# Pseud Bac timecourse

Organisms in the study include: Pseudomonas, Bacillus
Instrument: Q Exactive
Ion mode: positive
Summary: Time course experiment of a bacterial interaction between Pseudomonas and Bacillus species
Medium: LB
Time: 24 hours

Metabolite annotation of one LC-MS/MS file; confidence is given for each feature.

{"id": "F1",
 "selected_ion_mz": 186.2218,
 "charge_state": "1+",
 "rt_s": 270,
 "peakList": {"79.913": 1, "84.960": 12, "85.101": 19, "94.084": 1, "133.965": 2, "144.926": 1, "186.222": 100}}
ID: The ion is C12H28N+. Class: Organonitrogen compounds.
Annotated peaks: 85.101 C6H13+ (C6H15N lost) | 186.222 C12H28N+ (precursor)

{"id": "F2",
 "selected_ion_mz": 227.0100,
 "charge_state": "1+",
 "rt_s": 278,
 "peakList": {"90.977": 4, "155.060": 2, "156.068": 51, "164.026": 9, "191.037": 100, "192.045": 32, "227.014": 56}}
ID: No confident match or formula.

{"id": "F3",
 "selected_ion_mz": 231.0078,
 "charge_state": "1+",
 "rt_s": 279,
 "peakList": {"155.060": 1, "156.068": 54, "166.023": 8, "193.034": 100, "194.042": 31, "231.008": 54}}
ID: Unknown.

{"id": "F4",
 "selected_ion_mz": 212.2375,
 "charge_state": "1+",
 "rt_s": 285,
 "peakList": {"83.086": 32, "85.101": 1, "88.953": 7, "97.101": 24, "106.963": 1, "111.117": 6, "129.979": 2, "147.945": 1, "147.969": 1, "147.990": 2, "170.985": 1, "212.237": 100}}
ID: The ion is C14H30N+.
Annotated peaks: 83.086 C6H11+ (C8H19N lost) | 85.101 C6H13+ (C8H17N lost) | 97.101 C7H13+ (C7H17N lost) | 111.117 C8H15+ (C6H15N lost) | 212.237 C14H30N+ (precursor)

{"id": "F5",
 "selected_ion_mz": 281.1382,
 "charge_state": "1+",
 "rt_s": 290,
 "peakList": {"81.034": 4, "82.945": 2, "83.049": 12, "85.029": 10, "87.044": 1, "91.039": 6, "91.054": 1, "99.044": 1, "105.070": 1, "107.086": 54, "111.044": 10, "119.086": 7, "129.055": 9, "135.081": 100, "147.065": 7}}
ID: The ion is C15H21O5+.
Annotated peaks: 83.049 C5H7O+ (C10H14O4 lost) | 85.029 C4H5O2+ (C11H16O3 lost) | 91.039 C3H7O3+ (C12H14O2 lost) | 107.086 C8H11+ (C7H10O5 lost) | 111.044 C6H7O2+ (C9H14O3 lost) | 119.086 C9H11+ (C6H10O5 lost) | 129.055 C6H9O3+ (C9H12O2 lost) | 135.081 C9H11O+ (C6H10O4 lost) | 147.065 C6H11O4+ (C9H10O lost)
Ranked candidates for C15H22O6 [M+H-H2O]+: Cc1ccc(C2OC(CO)C(O)C(C(O)CO)O2)cc1C, p=0.09 | Cc1ccc(C2OCC(O)C(C(O)C(O)CO)O2)c(C)c1, p=0.05 | other, p=0.86

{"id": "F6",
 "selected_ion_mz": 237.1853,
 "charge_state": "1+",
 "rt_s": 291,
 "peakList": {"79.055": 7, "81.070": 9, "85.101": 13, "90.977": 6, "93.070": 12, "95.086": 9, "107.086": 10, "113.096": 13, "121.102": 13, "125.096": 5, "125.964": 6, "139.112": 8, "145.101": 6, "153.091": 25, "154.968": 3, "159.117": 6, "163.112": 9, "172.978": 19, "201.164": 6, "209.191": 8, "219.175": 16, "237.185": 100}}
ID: The ion is C15H25O2+.
Annotated peaks: 79.055 C6H7+ (C9H18O2 lost) | 81.070 C6H9+ (C9H16O2 lost) | 85.101 C6H13+ (C9H12O2 lost) | 93.070 C7H9+ (C8H16O2 lost) | 95.086 C7H11+ (C8H14O2 lost) | 107.086 C8H11+ (C7H14O2 lost) | 113.096 C7H13O+ (C8H12O lost) | 121.102 C9H13+ (C6H12O2 lost) | 125.096 C8H13O+ (C7H12O lost) | 139.112 C9H15O+ (C6H10O lost) | 153.091 C9H13O2+ (C6H12 lost) | 159.117 C12H15+ (C3H10O2 lost) | 163.112 C11H15O+ (C4H10O lost) | 201.164 C15H21+ (2 H2O lost) | 209.191 C14H25O+ (CO lost) | 219.175 C15H23O+ (H2O lost) | 237.185 C15H25O2+ (precursor)

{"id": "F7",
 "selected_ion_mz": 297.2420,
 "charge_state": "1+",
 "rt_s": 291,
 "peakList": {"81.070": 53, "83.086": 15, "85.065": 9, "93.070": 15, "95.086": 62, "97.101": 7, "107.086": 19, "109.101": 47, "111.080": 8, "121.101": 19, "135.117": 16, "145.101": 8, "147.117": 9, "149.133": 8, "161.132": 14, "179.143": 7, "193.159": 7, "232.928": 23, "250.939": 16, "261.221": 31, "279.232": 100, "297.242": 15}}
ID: The ion is C18H33O3+.
Annotated peaks: 81.070 C6H9+ | 83.086 C6H11+ | 85.065 C5H9O+ | 93.070 C7H9+ | 95.086 C7H11+ | 97.101 C7H13+ | 107.086 C8H11+ (C10H22O3 lost) | 109.101 C8H13+ (C10H20O3 lost) | 111.080 C7H11O+ (C11H22O2 lost) | 121.101 C9H13+ (C9H20O3 lost) | 135.117 C10H15+ (C8H18O3 lost) | 145.101 C11H13+ (C7H20O3 lost) | 147.117 C11H15+ (C7H18O3 lost) | 149.133 C11H17+ (C7H16O3 lost) | 161.132 C12H17+ (C6H16O3 lost) | 179.143 C12H19O+ (C6H14O2 lost) | 193.159 C13H21O+ (C5H12O2 lost) | 261.221 C18H29O+ (2 H2O lost) | 279.232 C18H31O2+ (H2O lost) | 297.242 C18H33O3+ (precursor)

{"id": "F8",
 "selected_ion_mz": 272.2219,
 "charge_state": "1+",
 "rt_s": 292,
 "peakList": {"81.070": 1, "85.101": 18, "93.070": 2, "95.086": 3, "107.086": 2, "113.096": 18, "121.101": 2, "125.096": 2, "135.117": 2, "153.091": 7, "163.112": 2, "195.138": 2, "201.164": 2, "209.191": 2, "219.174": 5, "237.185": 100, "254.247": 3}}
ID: C15H30NO3+; most likely C15H26O3 as [M+NH4]+. No structure assigned.
Annotated peaks: 85.101 C6H13+ (C9H17NO3 lost) | 113.096 C7H13O+ (C8H17NO2 lost) | 219.174 C15H23O+ (2 H2O + NH3 lost) | 237.185 C15H25O2+ (H2O + NH3 lost)

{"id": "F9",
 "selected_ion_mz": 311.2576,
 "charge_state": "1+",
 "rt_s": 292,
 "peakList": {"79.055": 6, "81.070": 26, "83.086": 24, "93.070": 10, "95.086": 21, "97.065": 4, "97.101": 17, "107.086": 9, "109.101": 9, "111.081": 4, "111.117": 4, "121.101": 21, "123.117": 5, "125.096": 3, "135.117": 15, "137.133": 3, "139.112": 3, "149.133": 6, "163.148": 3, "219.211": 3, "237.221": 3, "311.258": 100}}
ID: The ion is C19H35O3+. Class: Glycerolipids.
Annotated peaks: 79.055 C6H7+ | 81.070 C6H9+ | 83.086 C6H11+ | 93.070 C7H9+ | 95.086 C7H11+ | 97.065 C6H9O+ | 97.101 C7H13+ | 107.086 C8H11+ | 109.101 C8H13+ | 111.081 C7H11O+ | 111.117 C8H15+ | 121.101 C9H13+ (C10H22O3 lost) | 123.117 C9H15+ (C10H20O3 lost) | 125.096 C8H13O+ (C11H22O2 lost) | 135.117 C10H15+ (C9H20O3 lost) | 137.133 C10H17+ (C9H18O3 lost) | 139.112 C9H15O+ (C10H20O2 lost) | 149.133 C11H17+ (C8H18O3 lost) | 163.148 C12H19+ (C7H16O3 lost) | 219.211 C16H27+ (C3H8O3 lost) | 237.221 C16H29O+ (C3H6O2 lost) | 311.258 C19H35O3+ (precursor)

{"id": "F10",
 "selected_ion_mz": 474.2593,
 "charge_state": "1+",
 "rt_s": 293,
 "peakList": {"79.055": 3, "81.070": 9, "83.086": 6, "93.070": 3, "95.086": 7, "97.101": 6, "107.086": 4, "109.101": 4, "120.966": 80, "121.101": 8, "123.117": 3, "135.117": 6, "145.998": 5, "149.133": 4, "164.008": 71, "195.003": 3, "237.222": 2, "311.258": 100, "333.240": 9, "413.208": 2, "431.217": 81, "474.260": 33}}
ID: C21H42NNaO7P+; most likely C21H42NO7P as [M+Na]+. No structure assigned. Class: Glycerophospholipids.
Annotated peaks: 81.070 C6H9+ | 83.086 C6H11+ | 95.086 C7H11+ | 97.101 C7H13+ | 107.086 C8H11+ | 121.101 C9H13+ | 135.117 C10H15+ | 145.998 C2H6NNaO3P+ | 164.008 C2H8NNaO4P+ | 311.258 C19H35O3+ (C2H7NNaO4P lost) | 333.240 C19H34NaO3+ (C2H8NO4P lost) | 431.217 C19H37NaO7P+ (C2H5N lost) | 474.260 C21H42NNaO7P+ (precursor)

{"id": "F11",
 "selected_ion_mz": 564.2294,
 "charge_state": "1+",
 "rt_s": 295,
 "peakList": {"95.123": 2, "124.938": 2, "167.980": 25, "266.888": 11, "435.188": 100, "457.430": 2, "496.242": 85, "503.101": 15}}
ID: Not annotated.

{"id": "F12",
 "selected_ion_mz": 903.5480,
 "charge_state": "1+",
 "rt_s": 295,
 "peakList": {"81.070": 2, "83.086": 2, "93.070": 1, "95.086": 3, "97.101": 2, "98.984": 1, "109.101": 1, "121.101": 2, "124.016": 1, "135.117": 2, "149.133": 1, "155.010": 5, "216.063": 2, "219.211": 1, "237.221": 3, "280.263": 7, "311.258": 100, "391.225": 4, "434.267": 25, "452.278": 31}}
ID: The ion is C42H85N2O14P2+. Class: Glycerophospholipids.
Annotated peaks: 155.010 C3H8O5P+ | 280.263 C18H34NO+ | 311.258 C19H35O3+
